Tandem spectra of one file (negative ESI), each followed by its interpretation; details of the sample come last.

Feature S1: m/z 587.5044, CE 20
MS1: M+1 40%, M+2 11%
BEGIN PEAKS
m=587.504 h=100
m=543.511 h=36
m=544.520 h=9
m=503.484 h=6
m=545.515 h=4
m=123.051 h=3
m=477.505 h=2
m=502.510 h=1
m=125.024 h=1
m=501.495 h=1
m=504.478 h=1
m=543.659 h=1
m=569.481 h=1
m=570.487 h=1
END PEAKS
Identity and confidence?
Ion C38H67O4-, likely [M-H]- of C38H68O4; structure open. Likely class: Organooxygen compounds. Estimated probability 0.98. Retention time: 393 s.
Chance of each structure for C38H68O4 [M-H]-: CCCCCCCCCCCCCCCCCCCCCCCCCCCCCCCC(=O)c1c(O)cc(O)cc1O (in silico), p=0.11 | not listed, p=0.89
Peaks: 503.484 = C34H63O2- | 543.511 = C37H67O2- | 587.504 = C38H67O4- precursor

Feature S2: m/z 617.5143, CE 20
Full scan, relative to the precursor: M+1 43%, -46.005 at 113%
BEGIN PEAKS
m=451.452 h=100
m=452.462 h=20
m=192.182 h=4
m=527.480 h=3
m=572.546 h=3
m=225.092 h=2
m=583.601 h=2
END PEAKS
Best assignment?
Ion formula C39H69O5-; adduct and structure open. This ion alone may not settle the call. Estimated probability 0.97. Retention time: 392 s.
Peaks: 451.452 = C30H59O2-

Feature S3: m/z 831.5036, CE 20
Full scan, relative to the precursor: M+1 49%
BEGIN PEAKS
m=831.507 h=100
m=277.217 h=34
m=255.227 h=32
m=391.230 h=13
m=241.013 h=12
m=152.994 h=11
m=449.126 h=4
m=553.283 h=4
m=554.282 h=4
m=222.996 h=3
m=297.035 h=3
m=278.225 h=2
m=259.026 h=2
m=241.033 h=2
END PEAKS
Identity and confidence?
Ion C43H76O13P-, likely [M-H]- of C43H77O13P; structure open. Likely class: Glycerophospholipids. Estimated probability 0.97. Retention time: 214 s.
Peaks: 259.026 = C13H7O6- | 277.217 = C18H29O2- | 831.507 = C43H76O13P- precursor

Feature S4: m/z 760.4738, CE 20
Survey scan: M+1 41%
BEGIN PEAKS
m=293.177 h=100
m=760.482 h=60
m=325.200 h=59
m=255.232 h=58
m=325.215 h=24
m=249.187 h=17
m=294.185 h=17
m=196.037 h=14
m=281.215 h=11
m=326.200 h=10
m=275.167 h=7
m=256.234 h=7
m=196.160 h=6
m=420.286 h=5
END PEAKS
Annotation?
Ion C39H71NO11P-, likely [M-H]- of C39H72NO11P; structure open. Likely class: Glycerophospholipids. Estimated probability 0.94. Retention time: 167 s.
Peaks: 196.037 = C5H11NO5P- | 249.187 = C16H25O2- | 255.232 = C16H31O2- | 275.167 = C17H23O3- | 293.177 = C17H25O4- | 325.200 = C18H29O5- | 326.200 = C17H28NO5- | 420.286 = C21H43NO5P- | 760.482 = C39H71NO11P- precursor

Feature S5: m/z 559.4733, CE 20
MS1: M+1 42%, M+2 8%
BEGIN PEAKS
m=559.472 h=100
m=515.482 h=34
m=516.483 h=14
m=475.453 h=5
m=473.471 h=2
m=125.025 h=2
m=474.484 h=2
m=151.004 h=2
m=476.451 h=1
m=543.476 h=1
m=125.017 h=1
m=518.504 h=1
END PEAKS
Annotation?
Ion C36H63O4-, likely [M-H]- of C36H64O4; structure open. Likely class: Organooxygen compounds. Estimated probability 0.98. Retention time: 364 s.
Peaks: 125.025 = C6H5O3- | 473.471 = C33H61O- | 475.453 = C32H59O2- | 515.482 = C35H63O2- | 559.472 = C36H63O4- precursor

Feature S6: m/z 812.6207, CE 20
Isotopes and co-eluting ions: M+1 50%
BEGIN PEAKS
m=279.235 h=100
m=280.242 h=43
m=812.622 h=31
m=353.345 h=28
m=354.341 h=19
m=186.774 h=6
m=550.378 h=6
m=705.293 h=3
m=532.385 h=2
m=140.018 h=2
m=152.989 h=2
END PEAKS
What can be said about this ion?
Lipid: PE 18:2_23:0 (C46H88NO8P, [M-H]-). Double-bond positions are not determined. Retention time: 347 s.
Peaks: 279.235 = C18H31O2- | 353.345 = C23H45O2- | 354.341 = C22H44NO2- | 812.622 = C46H87NO8P- precursor

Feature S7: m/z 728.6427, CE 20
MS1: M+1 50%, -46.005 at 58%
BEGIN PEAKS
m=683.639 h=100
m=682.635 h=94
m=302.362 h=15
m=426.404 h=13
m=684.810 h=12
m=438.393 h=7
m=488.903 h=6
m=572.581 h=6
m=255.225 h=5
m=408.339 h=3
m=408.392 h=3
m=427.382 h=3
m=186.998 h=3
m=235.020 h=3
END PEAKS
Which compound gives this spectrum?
Ion formula C43H86NO7-; adduct and structure open. Likely class: Sphingolipids. Estimated probability 1.00. Retention time: 351 s.
Peaks: 438.393 = C27H52NO3- | 682.635 = C42H84NO5-

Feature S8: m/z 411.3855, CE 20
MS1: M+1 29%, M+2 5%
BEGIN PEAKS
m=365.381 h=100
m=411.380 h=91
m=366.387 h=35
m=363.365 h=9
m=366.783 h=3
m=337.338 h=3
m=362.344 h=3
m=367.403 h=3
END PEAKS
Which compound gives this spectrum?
C26H52O3, seen as [M-H]-. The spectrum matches 2-Hydroxycerotic acid, CCCCCCCCCCCCCCCCCCCCCCCCC(O)C(=O)O (MSI level 2). Chain isomers are possible. (Fatty Acyls). Retention time: 264 s.
Peaks: 363.365 = C25H47O- | 365.381 = C25H49O- | 411.380 = C26H51O3- precursor

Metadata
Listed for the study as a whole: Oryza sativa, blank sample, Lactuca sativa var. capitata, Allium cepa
MS platform: Waters Xevo G2 Q-Tof
Sample metadata: cultivar: Aichiwase white; tissue: leaf, stem; organism: Allium cepa; growth med: soil (promix and vermiculite)
Dataset: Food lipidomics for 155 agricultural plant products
